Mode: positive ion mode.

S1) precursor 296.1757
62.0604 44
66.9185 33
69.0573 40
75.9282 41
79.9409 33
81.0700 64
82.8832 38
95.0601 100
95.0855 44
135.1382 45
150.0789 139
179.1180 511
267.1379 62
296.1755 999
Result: Best ion formula, uncertain: C18H22N3O+. tR 5.2 min.
Peak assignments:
  62.0604 = C2H8NO+
  81.0700 = C6H9+
  95.0601 = C5H7N2+
  95.0855 = C7H11+
  150.0789 = C8H10N2O+•
  179.1180 = C10H15N2O+
  296.1755 = C18H22N3O+ precursor

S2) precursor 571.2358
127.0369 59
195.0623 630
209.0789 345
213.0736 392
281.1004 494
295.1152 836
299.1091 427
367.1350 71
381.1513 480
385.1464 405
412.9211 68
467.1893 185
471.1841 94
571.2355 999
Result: Likely formula C25H40O13 ([M+Na]+, ion C25H40NaO13+). Class: Carboxylic acids and derivatives. tR 5.3 min.
Chance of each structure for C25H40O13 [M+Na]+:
  0.18 COC(=O)CC(C)OC(=O)CC(C)OC(=O)CC(C)OC(=O)CC(C)OC(=O)CC(C)OC(=O)CC(C)O (in silico)
  0.04 CCC(O)C(=O)OC(CC)C(=O)OC(CC)C(=O)OC(CC)C(=O)OC(CC)C(=O)OC(CC)C(=O)OC
  0.78 not listed
Peak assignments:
  127.0369 = C4H8NaO3+
  195.0623 = C8H12NaO4+
  209.0789 = C9H14NaO4+
  213.0736 = C8H14NaO5+
  281.1004 = C12H18NaO6+
  295.1152 = C13H20NaO6+
  381.1513 = C17H26NaO8+
  385.1464 = C16H26NaO9+
  467.1893 = C21H32NaO10+
  471.1841 = C20H32NaO11+
  571.2355 = C25H40NaO13+ precursor

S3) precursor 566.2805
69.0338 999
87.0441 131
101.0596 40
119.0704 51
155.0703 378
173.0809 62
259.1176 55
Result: Likely formula C25H40O13 ([M+NH4]+, ion C25H44NO13+). Class: Carboxylic acids and derivatives. tR 5.3 min.
Chance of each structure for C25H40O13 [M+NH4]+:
  0.20 COC(=O)CC(C)OC(=O)CC(C)OC(=O)CC(C)OC(=O)CC(C)OC(=O)CC(C)OC(=O)CC(C)O (in silico)
  0.80 not listed
Peak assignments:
  69.0338 = C4H5O+
  87.0441 = C4H7O2+
  101.0596 = C5H9O2+
  119.0704 = C5H11O3+
  155.0703 = C8H11O3+
  173.0809 = C8H13O4+
  259.1176 = C12H19O6+

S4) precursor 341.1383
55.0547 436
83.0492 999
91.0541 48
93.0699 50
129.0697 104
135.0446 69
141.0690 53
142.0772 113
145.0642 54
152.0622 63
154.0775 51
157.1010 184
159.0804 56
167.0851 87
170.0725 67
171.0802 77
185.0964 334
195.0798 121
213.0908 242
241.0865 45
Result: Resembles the [M+H-H2O]+ spectrum of Lasepitin (CC=C(C)C(=O)OC1c2c(ccc3ccc(=O)oc23)OC(C)(C)C1O, m/z 327.1227); the precursor differs by +CH2. (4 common, 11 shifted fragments) Ion formula C20H21O5+. Treat the relationship as a lead only. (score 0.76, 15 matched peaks). tR 5.4 min.
Peak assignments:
  55.0547 = C4H7+
  83.0492 = C5H7O+
  129.0697 = C10H9+
  141.0690 = C11H9+
  142.0772 = C11H10+•
  145.0642 = C10H9O+
  157.1010 = C12H13+
  159.0804 = C11H11O+
  167.0851 = C13H11+
  171.0802 = C12H11O+
  185.0964 = C13H13O+
  195.0798 = C14H11O+
  213.0908 = C14H13O2+
  241.0865 = C15H13O3+

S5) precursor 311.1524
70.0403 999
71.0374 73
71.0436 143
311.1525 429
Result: Not annotated. tR 5.6 min.

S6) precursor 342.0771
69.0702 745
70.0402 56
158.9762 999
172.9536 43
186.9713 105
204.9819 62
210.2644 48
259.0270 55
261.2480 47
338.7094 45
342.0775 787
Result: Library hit: Propiconazole; C15H17Cl2N3O2; [M+H]+; CCCC1COC(Cn2cncn2)(c2ccc(Cl)cc2Cl)O1. Class: Benzene and substituted derivatives. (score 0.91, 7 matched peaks). tR 5.9 min.
Peak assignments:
  69.0702 = C5H9+
  158.9762 = C7H5Cl2+
  186.9713 = C8H5Cl2O+
  204.9819 = C8H7Cl2O2+
  342.0775 = C15H18Cl2N3O2+ precursor

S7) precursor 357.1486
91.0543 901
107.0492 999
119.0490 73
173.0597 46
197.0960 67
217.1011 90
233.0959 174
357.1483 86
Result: The ion is best explained as C24H21O3+. tR 5.9 min.
Peak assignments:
  91.0543 = C7H7+
  107.0492 = C7H7O+
  119.0490 = C8H7O+
  173.0597 = C11H9O2+
  197.0960 = C14H13O+
  217.1011 = C17H13+
  233.0959 = C17H13O+
  357.1483 = C24H21O3+ precursor

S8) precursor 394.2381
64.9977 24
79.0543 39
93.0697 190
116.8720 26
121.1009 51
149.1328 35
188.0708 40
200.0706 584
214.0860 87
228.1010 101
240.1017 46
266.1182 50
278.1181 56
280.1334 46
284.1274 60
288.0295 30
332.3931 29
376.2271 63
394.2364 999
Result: Likely formula C25H31NO3 ([M+H]+, ion C25H32NO3+). tR 5.9 min.
Peak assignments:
  79.0543 = C6H7+
  93.0697 = C7H9+
  121.1009 = C9H13+
  149.1328 = C11H17+
  188.0708 = C11H10NO2+
  200.0706 = C12H10NO2+
  214.0860 = C13H12NO2+
  228.1010 = C14H14NO2+
  240.1017 = C15H14NO2+
  266.1182 = C17H16NO2+
  278.1181 = C18H16NO2+
  280.1334 = C18H18NO2+
  284.1274 = C17H18NO3+
  376.2271 = C25H30NO2+ (H2O lost)
  394.2364 = C25H32NO3+ precursor

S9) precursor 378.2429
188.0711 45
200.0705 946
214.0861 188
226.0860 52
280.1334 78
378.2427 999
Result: Ion formula C25H32NO2+; adduct and structure open. tR 6.2 min.
Peak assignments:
  188.0711 = C11H10NO2+
  200.0705 = C12H10NO2+
  214.0861 = C13H12NO2+
  226.0860 = C14H12NO2+
  280.1334 = C18H18NO2+ (C7H14 lost)
  378.2427 = C25H32NO2+ precursor

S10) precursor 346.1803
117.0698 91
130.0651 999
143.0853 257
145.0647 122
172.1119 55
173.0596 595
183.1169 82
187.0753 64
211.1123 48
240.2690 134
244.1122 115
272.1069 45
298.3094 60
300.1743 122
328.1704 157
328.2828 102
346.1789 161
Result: Ion formula C23H24NO2+; adduct and structure open. Class: Indoles and derivatives. tR 6.5 min.
Peak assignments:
  117.0698 = C9H9+
  130.0651 = C9H8N+
  143.0853 = C11H11+
  145.0647 = C10H9O+
  172.1119 = C12H14N+
  173.0596 = C11H9O2+
  183.1169 = C14H15+
  187.0753 = C12H11O2+
  211.1123 = C15H15O+
  244.1122 = C18H14N+
  272.1069 = C19H14NO+ (C4H10O lost)
  300.1743 = C22H22N+ (CH2O2 lost)
  328.1704 = C23H22NO+ (H2O lost)
  346.1789 = C23H24NO2+ precursor

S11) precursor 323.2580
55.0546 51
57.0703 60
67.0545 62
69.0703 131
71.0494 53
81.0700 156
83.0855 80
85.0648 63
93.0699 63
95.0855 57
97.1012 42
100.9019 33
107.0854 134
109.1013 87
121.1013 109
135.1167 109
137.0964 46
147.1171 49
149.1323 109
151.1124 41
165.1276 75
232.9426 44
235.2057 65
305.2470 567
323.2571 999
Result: Likely formula C20H34O3 ([M+H]+, ion C20H35O3+). Class: Hydroxy acids and derivatives. tR 6.6 min.
Chance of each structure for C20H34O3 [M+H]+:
  0.19 CCCc1oc(CCCCCCCCCCC(=O)O)c(C)c1C
  0.10 CCCCCc1oc(CCCCCCCCC(=O)O)c(C)c1C
  0.71 not listed
Peak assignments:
  55.0546 = C4H7+
  57.0703 = C4H9+
  67.0545 = C5H7+
  69.0703 = C5H9+
  71.0494 = C4H7O+
  81.0700 = C6H9+
  83.0855 = C6H11+
  85.0648 = C5H9O+
  93.0699 = C7H9+
  95.0855 = C7H11+
  97.1012 = C7H13+
  107.0854 = C8H11+
  109.1013 = C8H13+
  121.1013 = C9H13+
  135.1167 = C10H15+
  137.0964 = C9H13O+
  147.1171 = C11H15+
  149.1323 = C11H17+
  151.1124 = C10H15O+
  165.1276 = C11H17O+
  235.2057 = C16H27O+ (C4H8O2 lost)
  305.2470 = C20H33O2+ (H2O lost)
  323.2571 = C20H35O3+ precursor

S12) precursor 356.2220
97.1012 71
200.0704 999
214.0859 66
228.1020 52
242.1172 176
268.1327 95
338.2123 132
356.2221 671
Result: Ion formula C22H30NO3+; adduct and structure open. Class: Pyridines and derivatives. tR 6.8 min.
Peak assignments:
  97.1012 = C7H13+
  200.0704 = C12H10NO2+
  214.0859 = C13H12NO2+
  228.1020 = C14H14NO2+
  242.1172 = C15H16NO2+
  268.1327 = C17H18NO2+ (C5H12O lost)
  338.2123 = C22H28NO2+ (H2O lost)
  356.2221 = C22H30NO3+ precursor

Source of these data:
Source given for the study: environmental samples
Instrument: Q Exactive
Preparation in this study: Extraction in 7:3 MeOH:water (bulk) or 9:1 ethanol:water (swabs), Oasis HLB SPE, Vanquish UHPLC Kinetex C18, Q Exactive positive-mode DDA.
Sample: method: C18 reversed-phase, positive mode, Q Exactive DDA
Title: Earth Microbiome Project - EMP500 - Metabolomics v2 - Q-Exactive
